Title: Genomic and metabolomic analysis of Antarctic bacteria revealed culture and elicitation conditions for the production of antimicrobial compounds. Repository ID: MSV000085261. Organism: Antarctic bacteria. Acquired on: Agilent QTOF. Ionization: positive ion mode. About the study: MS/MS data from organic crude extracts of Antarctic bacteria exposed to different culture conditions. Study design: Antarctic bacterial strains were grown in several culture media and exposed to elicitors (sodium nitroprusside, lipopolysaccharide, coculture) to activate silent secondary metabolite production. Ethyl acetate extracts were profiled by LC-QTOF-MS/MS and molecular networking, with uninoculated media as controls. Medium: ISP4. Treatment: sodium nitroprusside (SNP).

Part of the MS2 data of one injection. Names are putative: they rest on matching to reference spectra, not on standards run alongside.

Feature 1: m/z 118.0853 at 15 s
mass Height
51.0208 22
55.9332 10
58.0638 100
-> Ion formula C5H12NO2+; adduct and structure open.

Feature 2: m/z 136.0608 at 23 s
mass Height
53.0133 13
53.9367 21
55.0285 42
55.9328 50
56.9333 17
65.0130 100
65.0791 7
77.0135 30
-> Ion formula C5H6N5+; adduct and structure open.

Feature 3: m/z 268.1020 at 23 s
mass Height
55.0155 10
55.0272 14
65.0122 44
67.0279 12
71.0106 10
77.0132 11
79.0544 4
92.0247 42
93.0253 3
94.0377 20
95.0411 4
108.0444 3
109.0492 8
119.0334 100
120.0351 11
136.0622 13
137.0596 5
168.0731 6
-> Formula C10H13N5O4, ion [M+H]+. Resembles Adenosine (Nc1ncnc2c1ncn2C1OC(CO)C(O)C1O) but not peak for peak; possibly an isomer.

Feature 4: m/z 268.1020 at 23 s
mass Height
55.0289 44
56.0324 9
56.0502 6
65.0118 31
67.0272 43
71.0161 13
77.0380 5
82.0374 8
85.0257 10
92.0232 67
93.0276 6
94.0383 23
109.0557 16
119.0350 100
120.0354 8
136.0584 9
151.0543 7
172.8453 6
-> Tentative: Adenosine (C10H13N5O4, [M+H]+), Nc1ncnc2c1ncn2C1OC(CO)C(O)C1O, or a close isomer.

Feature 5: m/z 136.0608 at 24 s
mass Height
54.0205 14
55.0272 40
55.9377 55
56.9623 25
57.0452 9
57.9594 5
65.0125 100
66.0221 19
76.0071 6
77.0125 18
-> Ion formula C5H6N5+; adduct and structure open.

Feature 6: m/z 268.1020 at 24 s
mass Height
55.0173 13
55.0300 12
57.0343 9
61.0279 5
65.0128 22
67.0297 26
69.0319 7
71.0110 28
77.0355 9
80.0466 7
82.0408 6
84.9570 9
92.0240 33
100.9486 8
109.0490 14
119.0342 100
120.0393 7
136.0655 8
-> Level 3: C10H13N5O4 | [M+H]+ | Adenosine or isomer | Nc1ncnc2c1ncn2C1OC(CO)C(O)C1O

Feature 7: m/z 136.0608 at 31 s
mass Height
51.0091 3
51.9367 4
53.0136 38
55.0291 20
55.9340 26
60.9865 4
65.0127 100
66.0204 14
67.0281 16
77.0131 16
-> Ion formula C5H6N5+; adduct and structure open.

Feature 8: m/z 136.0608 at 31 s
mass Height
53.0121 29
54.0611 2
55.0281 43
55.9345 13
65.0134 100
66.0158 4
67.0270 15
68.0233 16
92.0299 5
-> Ion formula C5H6N5+; adduct and structure open.

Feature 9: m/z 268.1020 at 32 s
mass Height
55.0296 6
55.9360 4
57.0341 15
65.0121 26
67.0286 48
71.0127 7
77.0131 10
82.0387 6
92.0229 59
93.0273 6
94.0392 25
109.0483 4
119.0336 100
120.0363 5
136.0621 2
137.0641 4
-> C10H13N5O4, [M+H]+: Adenosine or an isomer (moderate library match). Nc1ncnc2c1ncn2C1OC(CO)C(O)C1O

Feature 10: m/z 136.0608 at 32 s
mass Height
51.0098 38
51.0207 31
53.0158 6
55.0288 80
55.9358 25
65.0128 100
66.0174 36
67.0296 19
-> Ion formula C5H6N5+; adduct and structure open.

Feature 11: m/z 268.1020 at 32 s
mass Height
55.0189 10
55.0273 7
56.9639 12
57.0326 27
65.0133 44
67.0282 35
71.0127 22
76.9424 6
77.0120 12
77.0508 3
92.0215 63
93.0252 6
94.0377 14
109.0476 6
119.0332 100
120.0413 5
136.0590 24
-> Formula C10H13N5O4, ion [M+H]+. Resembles Adenosine (Nc1ncnc2c1ncn2C1OC(CO)C(O)C1O) but not peak for peak; possibly an isomer.

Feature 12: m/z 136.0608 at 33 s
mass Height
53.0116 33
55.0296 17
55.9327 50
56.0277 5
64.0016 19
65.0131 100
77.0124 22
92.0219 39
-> Ion formula C5H6N5+; adduct and structure open.

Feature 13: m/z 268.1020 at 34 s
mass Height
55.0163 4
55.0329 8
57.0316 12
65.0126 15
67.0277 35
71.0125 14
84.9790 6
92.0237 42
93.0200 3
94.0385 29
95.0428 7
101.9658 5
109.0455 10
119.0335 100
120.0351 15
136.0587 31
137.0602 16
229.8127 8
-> Level 3: C10H13N5O4 | [M+H]+ | Adenosine or isomer | Nc1ncnc2c1ncn2C1OC(CO)C(O)C1O

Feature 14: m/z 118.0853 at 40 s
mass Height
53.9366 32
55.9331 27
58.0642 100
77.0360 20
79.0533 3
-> Ion formula C5H12NO2+; adduct and structure open.

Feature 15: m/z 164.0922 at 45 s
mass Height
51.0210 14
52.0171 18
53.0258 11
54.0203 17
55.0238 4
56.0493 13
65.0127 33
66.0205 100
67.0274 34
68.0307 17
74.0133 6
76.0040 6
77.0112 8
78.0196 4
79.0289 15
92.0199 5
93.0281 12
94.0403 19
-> Ion formula C7H10N5+; adduct and structure open.

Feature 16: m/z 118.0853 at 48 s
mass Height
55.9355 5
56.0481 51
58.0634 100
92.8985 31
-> Ion formula C5H12NO2+; adduct and structure open.

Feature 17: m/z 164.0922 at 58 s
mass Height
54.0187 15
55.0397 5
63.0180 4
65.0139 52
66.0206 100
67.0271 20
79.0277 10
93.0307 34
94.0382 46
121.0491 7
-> Ion formula C7H10N5+; adduct and structure open.

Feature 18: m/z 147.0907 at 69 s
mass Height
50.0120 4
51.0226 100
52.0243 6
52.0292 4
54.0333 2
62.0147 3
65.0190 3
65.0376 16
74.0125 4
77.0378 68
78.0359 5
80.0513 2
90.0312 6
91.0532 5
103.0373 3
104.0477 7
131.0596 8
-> Ion formula C9H11N2+; adduct and structure open.

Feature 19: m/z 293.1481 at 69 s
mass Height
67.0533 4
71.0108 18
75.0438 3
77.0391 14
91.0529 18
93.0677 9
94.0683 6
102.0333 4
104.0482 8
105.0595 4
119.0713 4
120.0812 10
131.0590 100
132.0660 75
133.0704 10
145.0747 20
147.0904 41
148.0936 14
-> Ion C15H21N2O4+, likely [M+H]+ of C15H20N2O4; structure open. Likely class: Nucleoside and nucleotide analogues.

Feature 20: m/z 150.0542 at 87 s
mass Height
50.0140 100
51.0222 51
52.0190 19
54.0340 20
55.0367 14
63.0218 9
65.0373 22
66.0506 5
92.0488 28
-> Ion formula C8H8NO2+; adduct and structure open.

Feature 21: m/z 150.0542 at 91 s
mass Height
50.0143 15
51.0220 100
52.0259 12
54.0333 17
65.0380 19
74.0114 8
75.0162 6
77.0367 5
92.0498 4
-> Ion formula C8H8NO2+; adduct and structure open.

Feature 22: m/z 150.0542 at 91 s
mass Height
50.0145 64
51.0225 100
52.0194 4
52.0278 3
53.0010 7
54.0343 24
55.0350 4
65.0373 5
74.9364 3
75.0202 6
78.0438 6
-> Ion formula C8H8NO2+; adduct and structure open.

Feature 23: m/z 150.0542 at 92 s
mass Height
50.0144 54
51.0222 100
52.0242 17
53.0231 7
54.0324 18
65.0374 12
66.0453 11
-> Ion formula C8H8NO2+; adduct and structure open.

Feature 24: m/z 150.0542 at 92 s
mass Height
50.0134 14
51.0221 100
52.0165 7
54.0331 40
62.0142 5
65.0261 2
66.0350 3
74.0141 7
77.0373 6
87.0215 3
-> Ion formula C8H8NO2+; adduct and structure open.

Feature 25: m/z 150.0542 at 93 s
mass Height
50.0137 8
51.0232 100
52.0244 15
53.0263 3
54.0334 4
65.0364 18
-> Ion formula C8H8NO2+; adduct and structure open.

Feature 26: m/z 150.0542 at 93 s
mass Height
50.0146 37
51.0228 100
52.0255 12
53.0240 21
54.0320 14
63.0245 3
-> Ion formula C8H8NO2+; adduct and structure open.

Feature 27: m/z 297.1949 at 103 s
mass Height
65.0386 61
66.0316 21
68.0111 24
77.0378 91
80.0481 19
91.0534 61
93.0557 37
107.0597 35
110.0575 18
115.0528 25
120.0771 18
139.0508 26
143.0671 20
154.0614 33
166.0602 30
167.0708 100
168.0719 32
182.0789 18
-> Ion C19H25N2O+, likely [M+H]+ of C19H24N2O; structure open.

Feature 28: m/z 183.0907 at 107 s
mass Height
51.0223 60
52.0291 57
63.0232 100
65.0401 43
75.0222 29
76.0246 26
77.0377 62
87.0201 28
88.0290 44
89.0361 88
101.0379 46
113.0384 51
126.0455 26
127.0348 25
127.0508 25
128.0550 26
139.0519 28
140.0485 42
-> Ion C12H11N2+, likely [M+H]+ of C12H10N2; structure open.

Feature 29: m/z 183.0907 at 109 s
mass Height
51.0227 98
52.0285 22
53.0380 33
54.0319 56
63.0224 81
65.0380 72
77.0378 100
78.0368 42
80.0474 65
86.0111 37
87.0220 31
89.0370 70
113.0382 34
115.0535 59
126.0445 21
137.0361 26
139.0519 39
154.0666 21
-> Ion C12H11N2+, likely [M+H]+ of C12H10N2; structure open.
Structure candidates for C12H10N2 [M+H]+, most likely first: 5,10-dihydrophenazine, c1ccc2c(c1)Nc1ccccc1N2: 0.23; not listed: 0.77
